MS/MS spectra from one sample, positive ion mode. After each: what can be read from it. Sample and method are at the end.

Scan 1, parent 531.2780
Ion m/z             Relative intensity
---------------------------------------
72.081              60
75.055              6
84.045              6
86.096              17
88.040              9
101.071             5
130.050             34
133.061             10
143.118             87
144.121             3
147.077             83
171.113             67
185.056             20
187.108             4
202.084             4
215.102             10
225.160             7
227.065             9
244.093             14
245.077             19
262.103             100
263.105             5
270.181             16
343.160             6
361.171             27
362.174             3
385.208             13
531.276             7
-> Likely formula C22H38N6O9 ([M+H]+, ion C22H39N6O9+). (p = 1.00). tR 5.2 min.
Peak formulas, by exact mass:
- 72.081 C4H10N+
- 75.055 C2H7N2O+
- 84.045 C4H6NO+
- 86.096 C5H12N+
- 88.040 C3H6NO2+
- 101.071 C4H9N2O+
- 130.050 C5H8NO3+
- 133.061 C4H9N2O3+
- 143.118 C7H15N2O+
- 147.077 C5H11N2O3+
- 171.113 C8H15N2O2+
- 185.056 C7H9N2O4+
- 187.108 C8H15N2O3+
- 215.102 C9H15N2O4+
- 225.160 C12H21N2O2+
- 227.065 C9H11N2O5+
- 244.093 C9H14N3O5+
- 262.103 C9H16N3O6+
- 270.181 C13H24N3O3+
- 343.160 C14H23N4O6+
- 361.171 C14H25N4O7+
- 385.208 C17H29N4O6+
- 531.276 precursor

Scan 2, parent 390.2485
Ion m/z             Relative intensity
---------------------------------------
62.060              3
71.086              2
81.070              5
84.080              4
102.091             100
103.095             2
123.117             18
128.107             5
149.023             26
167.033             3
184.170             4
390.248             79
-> Ion formula probably C19H36NO7+. (p = 0.83). tR 5.3 min.
Peak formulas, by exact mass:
- 81.070 C6H9+
- 84.080 C5H10N+
- 102.091 C5H12NO+
- 123.117 C9H15+
- 128.107 C7H14NO+
- 149.023 C8H5O3+
- 184.170 C11H22NO+
- 390.248 precursor

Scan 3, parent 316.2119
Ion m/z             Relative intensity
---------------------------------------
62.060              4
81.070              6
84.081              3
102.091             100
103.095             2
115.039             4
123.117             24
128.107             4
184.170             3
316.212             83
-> Likely formula C16H29NO5 ([M+H]+, ion C16H30NO5+). (p = 0.92). tR 5.3 min.
Peak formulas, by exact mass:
- 62.060 C2H8NO+
- 81.070 C6H9+
- 102.091 C5H12NO+
- 115.039 C5H7O3+
- 123.117 C9H15+
- 128.107 C7H14NO+
- 316.212 precursor
Structure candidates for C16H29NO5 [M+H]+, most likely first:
- COC(=O)CCC(=O)OCCN1C(C)(C)CC(O)CC1(C)C (0.11)
- CC1(C)CC(OC(=O)CCCC(=O)O)CC(C)(C)N1CCO (in silico) (0.03)
- COC(=O)CCC(=O)OC1CC(C)(C)N(CCO)C(C)(C)C1 (in silico) (0.03)
- other (0.83)

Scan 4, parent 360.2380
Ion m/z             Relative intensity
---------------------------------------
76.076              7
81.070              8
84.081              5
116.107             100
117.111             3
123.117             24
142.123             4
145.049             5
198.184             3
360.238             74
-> Likely formula C18H33NO6 ([M+H]+, ion C18H34NO6+). (p = 0.94). tR 5.3 min.
Peak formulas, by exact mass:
- 76.076 C3H10NO+
- 81.070 C6H9+
- 84.081 C5H10N+
- 116.107 C6H14NO+
- 123.117 C9H15+
- 142.123 C8H16NO+
- 145.049 C6H9O4+
- 360.238 precursor

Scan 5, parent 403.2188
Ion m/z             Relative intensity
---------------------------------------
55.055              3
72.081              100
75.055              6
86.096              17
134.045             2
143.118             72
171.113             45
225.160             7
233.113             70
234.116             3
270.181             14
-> Likely formula C17H30N4O7 ([M+H]+, ion C17H31N4O7+). (p = 0.98). tR 5.5 min.
Peak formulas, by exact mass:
- 72.081 C4H10N+
- 75.055 C2H7N2O+
- 86.096 C5H12N+
- 143.118 C7H15N2O+
- 171.113 C8H15N2O2+
- 225.160 C12H21N2O2+
- 233.113 C9H17N2O5+
- 270.181 C13H24N3O3+
Structure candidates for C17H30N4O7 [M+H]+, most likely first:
- CC(C)CC(NC(=O)CN)C(=O)NC(C(=O)NC(CC(=O)O)C(=O)O)C(C)C (in silico) (0.07)
- CCC(C)C(NC(=O)CN)C(=O)NC(C(=O)NC(CC(=O)O)C(=O)O)C(C)C (in silico) (0.04)
- other (0.89)

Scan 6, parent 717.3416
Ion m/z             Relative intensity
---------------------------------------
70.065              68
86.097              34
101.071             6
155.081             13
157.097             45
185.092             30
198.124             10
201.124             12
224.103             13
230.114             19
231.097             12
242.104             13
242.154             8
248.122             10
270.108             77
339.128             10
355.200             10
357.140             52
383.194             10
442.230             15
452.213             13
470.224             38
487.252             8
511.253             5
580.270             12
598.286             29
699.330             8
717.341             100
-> Likely formula C29H48N8O13 ([M+H]+, ion C29H49N8O13+). (p = 0.99). tR 5.5 min.
Peak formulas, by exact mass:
- 70.065 C4H8N+
- 86.097 C5H12N+
- 101.071 C4H9N2O+
- 155.081 C7H11N2O2+
- 157.097 C7H13N2O2+
- 185.092 C8H13N2O3+
- 198.124 C9H16N3O2+
- 201.124 C9H17N2O3+
- 224.103 C10H14N3O3+
- 230.114 C9H16N3O4+
- 231.097 C9H15N2O5+
- 242.104 C12H12N5O+
- 242.154 C16H20NO+
- 270.108 C11H16N3O5+
- 339.128 C13H23O10+
- 355.200 C17H23N8O+
- 357.140 C14H21N4O7+
- 383.194 C18H23N8O2+
- 442.230 C19H32N5O7+
- 699.330 C29H47N8O12+ loss of H2O
- 717.341 precursor

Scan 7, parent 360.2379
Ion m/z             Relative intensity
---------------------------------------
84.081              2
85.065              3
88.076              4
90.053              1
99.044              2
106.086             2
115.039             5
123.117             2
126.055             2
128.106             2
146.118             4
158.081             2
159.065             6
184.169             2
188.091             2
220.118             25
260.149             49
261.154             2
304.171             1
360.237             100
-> Likely formula C18H33NO6 ([M+H]+, ion C18H34NO6+). Class: Fatty Acyls. (p = 0.94). tR 5.8 min.
Peak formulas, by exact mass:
- 84.081 C5H10N+
- 85.065 C5H9O+
- 88.076 C4H10NO+
- 99.044 C5H7O2+
- 115.039 C5H7O3+
- 123.117 C9H15+
- 126.055 C6H8NO2+
- 128.106 C7H14NO+
- 146.118 C7H16NO2+
- 159.065 C7H11O4+
- 220.118 C9H18NO5+
- 260.149 C12H22NO5+
- 360.237 precursor
Structure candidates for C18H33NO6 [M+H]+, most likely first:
- COC(=O)CCC(=O)OCCOCCN1C(C)(C)CC(O)CC1(C)C (in silico) (0.13)
- COC(=O)CCC(=O)OC1CC(C)(C)N(OCC(C)(C)O)C(C)(C)C1 (0.07)
- other (0.80)

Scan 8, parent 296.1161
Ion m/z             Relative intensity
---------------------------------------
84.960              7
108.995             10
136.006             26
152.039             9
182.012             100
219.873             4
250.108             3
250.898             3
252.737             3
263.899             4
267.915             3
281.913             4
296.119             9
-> Likely formula C11H21NO6S ([M+H]+, ion C11H22NO6S+). This ion alone may not settle the call. (p = 0.90). tR 5.8 min.
Peak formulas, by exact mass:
- 108.995 C2H5O3S+
- 136.006 C3H6NO3S+
- 182.012 C4H8NO5S+
- 296.119 precursor

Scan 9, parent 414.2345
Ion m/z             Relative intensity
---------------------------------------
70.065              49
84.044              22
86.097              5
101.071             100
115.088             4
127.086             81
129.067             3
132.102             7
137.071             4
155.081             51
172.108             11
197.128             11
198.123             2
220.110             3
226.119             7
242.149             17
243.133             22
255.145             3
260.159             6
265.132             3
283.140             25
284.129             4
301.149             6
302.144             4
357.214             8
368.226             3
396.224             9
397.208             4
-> Likely formula C18H31N5O6 ([M+H]+, ion C18H32N5O6+). (p = 1.00). tR 5.8 min.
Peak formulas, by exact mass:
- 70.065 C4H8N+
- 84.044 C4H6NO+
- 86.097 C5H12N+
- 101.071 C4H9N2O+
- 127.086 C6H11N2O+
- 132.102 C6H14NO2+
- 137.071 C7H9N2O+
- 155.081 C7H11N2O2+
- 172.108 C7H14N3O2+
- 197.128 C10H17N2O2+
- 226.119 C10H16N3O3+
- 242.149 C11H20N3O3+
- 243.133 C9H17N5O3+•
- 260.159 C11H22N3O4+
- 283.140 C12H19N4O4+
- 301.149 C12H21N4O5+
- 357.214 C16H29N4O5+ loss of C2H3NO
- 396.224 C18H30N5O5+ loss of H2O

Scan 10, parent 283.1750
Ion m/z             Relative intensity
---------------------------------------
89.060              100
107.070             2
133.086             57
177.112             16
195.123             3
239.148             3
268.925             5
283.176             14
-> Level 2: Hexaethylene glycol | C12H26O7 | [M+H]+ | C(CO)OCCOCCOCCOCCOCCO. tR 5.8 min.
Peak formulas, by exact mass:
- 89.060 C4H9O2+
- 133.086 C6H13O3+
- 177.112 C8H17O4+
- 195.123 C8H19O5+ loss of C4H8O2
- 239.148 C10H23O6+ loss of C2H4O
- 283.176 precursor

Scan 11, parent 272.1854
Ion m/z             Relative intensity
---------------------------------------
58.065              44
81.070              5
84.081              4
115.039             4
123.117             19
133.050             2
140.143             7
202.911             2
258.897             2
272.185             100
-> The ion is C14H26NO4+. (p = 1.00). tR 5.8 min.
Peak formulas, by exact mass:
- 58.065 C3H8N+
- 81.070 C6H9+
- 84.081 C5H10N+
- 115.039 C5H7O3+
- 123.117 C9H15+
- 140.143 C9H18N+
- 272.185 precursor

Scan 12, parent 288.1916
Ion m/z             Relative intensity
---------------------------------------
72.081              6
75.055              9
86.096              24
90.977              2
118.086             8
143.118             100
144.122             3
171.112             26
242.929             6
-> Likely formula C13H25N3O4 ([M+H]+, ion C13H26N3O4+). (p = 0.98). tR 5.8 min.
Peak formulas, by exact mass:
- 72.081 C4H10N+
- 75.055 C2H7N2O+
- 86.096 C5H12N+
- 118.086 C5H12NO2+
- 143.118 C7H15N2O+
- 171.112 C8H15N2O2+
Structure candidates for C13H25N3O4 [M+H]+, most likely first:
- Gly-Ile-Val, CCC(C)C(NC(=O)CN)C(=O)NC(C(=O)O)C(C)C (0.23)
- Gly-Leu-Val, CC(C)CC(NC(=O)CN)C(=O)NC(C(=O)O)C(C)C (0.07)
- other (0.70)

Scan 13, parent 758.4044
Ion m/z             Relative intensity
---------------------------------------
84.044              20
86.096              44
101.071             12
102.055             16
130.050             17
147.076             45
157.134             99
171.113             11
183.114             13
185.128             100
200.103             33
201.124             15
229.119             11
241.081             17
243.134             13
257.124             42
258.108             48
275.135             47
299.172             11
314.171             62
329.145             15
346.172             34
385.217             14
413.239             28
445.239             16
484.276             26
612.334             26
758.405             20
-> Likely formula C32H55N9O12 ([M+H]+, ion C32H56N9O12+). (p = 0.97). tR 5.9 min.
Peak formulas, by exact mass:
- 84.044 C4H6NO+
- 86.096 C5H12N+
- 101.071 C4H9N2O+
- 102.055 C4H8NO2+
- 130.050 C5H8NO3+
- 147.076 C5H11N2O3+
- 157.134 C8H17N2O+
- 171.113 C8H15N2O2+
- 183.114 C9H15N2O2+
- 185.128 C9H17N2O2+
- 200.103 C8H14N3O3+
- 201.124 C9H17N2O3+
- 241.081 C10H13N2O5+
- 243.134 C11H19N2O4+
- 257.124 C10H17N4O4+
- 258.108 C10H16N3O5+
- 275.135 C10H19N4O5+
- 299.172 C13H23N4O4+
- 314.171 C14H24N3O5+
- 346.172 C13H24N5O6+
- 612.334 C27H46N7O9+
- 758.405 precursor
Structure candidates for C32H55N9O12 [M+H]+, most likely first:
- CC(C)CC(NC(=O)C(C)N)C(=O)NC(CCC(=O)O)C(=O)NC(C(=O)NC(C)C(=O)NC(CCC(N)=O)C(=O)NC(CCC(N)=O)C(=O)O)C(C)C (in silico) (0.07)
- CCC(C)C(NC(=O)C(C)N)C(=O)NC(CCC(=O)O)C(=O)NC(C(=O)NC(C)C(=O)NC(CCC(N)=O)C(=O)NC(CCC(N)=O)C(=O)O)C(C)C (in silico) (0.03)
- other (0.90)

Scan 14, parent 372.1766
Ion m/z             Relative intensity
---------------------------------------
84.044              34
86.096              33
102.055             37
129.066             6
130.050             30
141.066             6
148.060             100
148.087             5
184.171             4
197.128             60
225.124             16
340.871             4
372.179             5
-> Likely formula C16H25N3O7 ([M+H]+, ion C16H26N3O7+). (p = 0.93). tR 5.9 min.
Peak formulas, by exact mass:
- 84.044 C4H6NO+
- 86.096 C5H12N+
- 102.055 C4H8NO2+
- 129.066 C5H9N2O2+
- 130.050 C5H8NO3+
- 141.066 C6H9N2O2+
- 148.060 C5H10NO4+
- 148.087 C8H10N3+
- 197.128 C10H17N2O2+
- 372.179 precursor
Structure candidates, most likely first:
- CC(C)CC(NC(=O)C1CCC(=O)N1)C(=O)NC(CCC(=O)O)C(=O)O as [M+H]+ (in silico) (0.15)
- Glu-Leu-Glu, CC(C)CC(NC(=O)C(N)CCC(=O)O)C(=O)NC(CCC(=O)O)C(=O)O as [M+H-H2O]+ (0.10)
- other (0.75)

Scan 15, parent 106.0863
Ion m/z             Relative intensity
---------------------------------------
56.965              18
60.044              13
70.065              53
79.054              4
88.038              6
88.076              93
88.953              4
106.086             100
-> C4H11NO2, seen as [M+H]+; assigned to Diethanolamine, OCCNCCO. (p = 0.90). tR 5.9 min.
Peak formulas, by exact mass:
- 60.044 C2H6NO+ loss of C2H6O
- 70.065 C4H8N+ loss of 2 H2O
- 88.076 C4H10NO+ loss of H2O
- 106.086 precursor
Structure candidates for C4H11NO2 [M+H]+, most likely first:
- Diethanolamine, OCCNCCO (0.90)
- other (0.10)

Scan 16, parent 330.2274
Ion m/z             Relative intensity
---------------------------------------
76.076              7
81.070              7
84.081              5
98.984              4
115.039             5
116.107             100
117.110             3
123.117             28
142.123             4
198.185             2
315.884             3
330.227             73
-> Likely formula C17H31NO5 ([M+H]+, ion C17H32NO5+). (p = 0.97). tR 6.1 min.
Peak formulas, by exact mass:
- 76.076 C3H10NO+
- 81.070 C6H9+
- 84.081 C5H10N+
- 115.039 C5H7O3+
- 116.107 C6H14NO+
- 123.117 C9H15+
- 142.123 C8H16NO+
- 330.227 precursor
Structure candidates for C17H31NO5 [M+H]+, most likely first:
- COCCN1C(C)(C)CC(OC(=O)CCCC(=O)O)CC1(C)C (in silico) (0.09)
- COCCN1C(C)(C)CC(OC(=O)CCC(=O)OC)CC1(C)C (in silico) (0.06)
- other (0.85)

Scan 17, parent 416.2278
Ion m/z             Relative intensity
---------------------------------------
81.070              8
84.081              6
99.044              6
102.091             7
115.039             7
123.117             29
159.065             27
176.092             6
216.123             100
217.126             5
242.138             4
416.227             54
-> Ion formula probably C20H34NO8+. (p = 0.81). tR 6.1 min.
Peak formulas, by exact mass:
- 81.070 C6H9+
- 84.081 C5H10N+
- 99.044 C5H7O2+
- 102.091 C5H12NO+
- 115.039 C5H7O3+
- 123.117 C9H15+
- 159.065 C7H11O4+
- 176.092 C7H14NO4+
- 216.123 C10H18NO4+
- 242.138 C12H20NO4+
- 416.227 precursor

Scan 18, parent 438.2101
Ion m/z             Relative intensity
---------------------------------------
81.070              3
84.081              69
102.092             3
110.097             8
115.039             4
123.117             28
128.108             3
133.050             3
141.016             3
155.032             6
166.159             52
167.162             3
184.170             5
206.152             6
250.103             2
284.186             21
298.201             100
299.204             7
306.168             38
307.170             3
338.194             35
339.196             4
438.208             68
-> Likely formula C20H33NO8 ([M+Na]+, ion C20H33NNaO8+). (p = 0.98). tR 6.1 min.
Peak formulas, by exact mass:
- 84.081 C5H10N+
- 110.097 C7H12N+
- 123.117 C9H15+
- 155.032 C5H8NaO4+
- 166.159 C11H20N+
- 184.170 C11H22NO+
- 206.152 C11H21NNaO+
- 284.186 C15H26NO4+
- 298.201 C16H28NO4+
- 306.168 C15H25NNaO4+
- 338.194 C16H29NNaO5+
- 438.208 precursor

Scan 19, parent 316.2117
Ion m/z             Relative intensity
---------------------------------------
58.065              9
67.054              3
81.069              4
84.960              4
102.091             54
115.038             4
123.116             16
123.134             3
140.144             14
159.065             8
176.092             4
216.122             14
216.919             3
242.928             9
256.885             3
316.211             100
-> Likely formula C16H29NO5 ([M+H]+, ion C16H30NO5+). (p = 0.94). tR 6.4 min.
Peak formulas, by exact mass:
- 58.065 C3H8N+
- 67.054 C5H7+
- 81.069 C6H9+
- 102.091 C5H12NO+
- 115.038 C5H7O3+
- 123.116 C9H15+
- 140.144 C9H18N+
- 159.065 C7H11O4+
- 176.092 C7H14NO4+
- 316.211 precursor
Structure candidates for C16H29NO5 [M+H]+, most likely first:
- COC(=O)CCC(=O)OCCN1C(C)(C)CC(O)CC1(C)C (0.50)
- C=C(CC(=O)OC)OOCCN1C(C)(C)CC(O)CC1(C)C (0.06)
- other (0.44)

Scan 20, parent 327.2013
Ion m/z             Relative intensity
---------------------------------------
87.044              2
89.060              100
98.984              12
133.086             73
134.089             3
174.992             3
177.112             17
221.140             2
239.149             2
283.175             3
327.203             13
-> The ion is C14H31O8+. (p = 1.00). tR 6.4 min.
Peak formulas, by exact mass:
- 89.060 C4H9O2+
- 133.086 C6H13O3+
- 177.112 C8H17O4+
- 327.203 precursor

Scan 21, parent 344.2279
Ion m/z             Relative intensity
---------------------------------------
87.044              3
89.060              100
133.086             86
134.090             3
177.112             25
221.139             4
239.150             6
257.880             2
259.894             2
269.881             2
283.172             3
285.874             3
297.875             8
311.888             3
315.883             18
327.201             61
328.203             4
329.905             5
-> C14H30O8, seen as [M+NH4]+; assigned to heptaethylene glycol, OCCOCCOCCOCCOCCOCCOCCO. (p = 0.95). tR 6.4 min.
Peak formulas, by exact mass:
- 89.060 C4H9O2+
- 133.086 C6H13O3+
- 177.112 C8H17O4+
- 327.201 C14H31O8+ loss of NH3
Structure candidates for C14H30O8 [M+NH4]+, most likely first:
- heptaethylene glycol, OCCOCCOCCOCCOCCOCCOCCO (0.95)
- other (0.05)

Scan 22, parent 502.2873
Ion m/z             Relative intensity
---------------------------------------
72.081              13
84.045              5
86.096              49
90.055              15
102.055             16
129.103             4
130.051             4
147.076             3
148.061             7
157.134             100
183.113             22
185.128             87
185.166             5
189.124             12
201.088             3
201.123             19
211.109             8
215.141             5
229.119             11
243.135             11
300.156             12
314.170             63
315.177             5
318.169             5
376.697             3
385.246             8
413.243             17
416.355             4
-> Likely formula C22H39N5O8 ([M+H]+, ion C22H40N5O8+). (p = 0.99). tR 6.5 min.
Peak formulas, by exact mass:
- 72.081 C4H10N+
- 84.045 C4H6NO+
- 86.096 C5H12N+
- 90.055 C3H8NO2+
- 102.055 C4H8NO2+
- 129.103 C6H13N2O+
- 148.061 C5H10NO4+
- 157.134 C8H17N2O+
- 183.113 C9H15N2O2+
- 185.128 C9H17N2O2+
- 201.123 C9H17N2O3+
- 300.156 C15H24O6+•
- 314.170 C14H24N3O5+
- 315.177 C11H27N2O8+
- 413.243 C22H31N5O3+•

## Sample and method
Sample origin: Mus musculus
MS platform: Q Exactive HF
Material: pancreatic islets
Data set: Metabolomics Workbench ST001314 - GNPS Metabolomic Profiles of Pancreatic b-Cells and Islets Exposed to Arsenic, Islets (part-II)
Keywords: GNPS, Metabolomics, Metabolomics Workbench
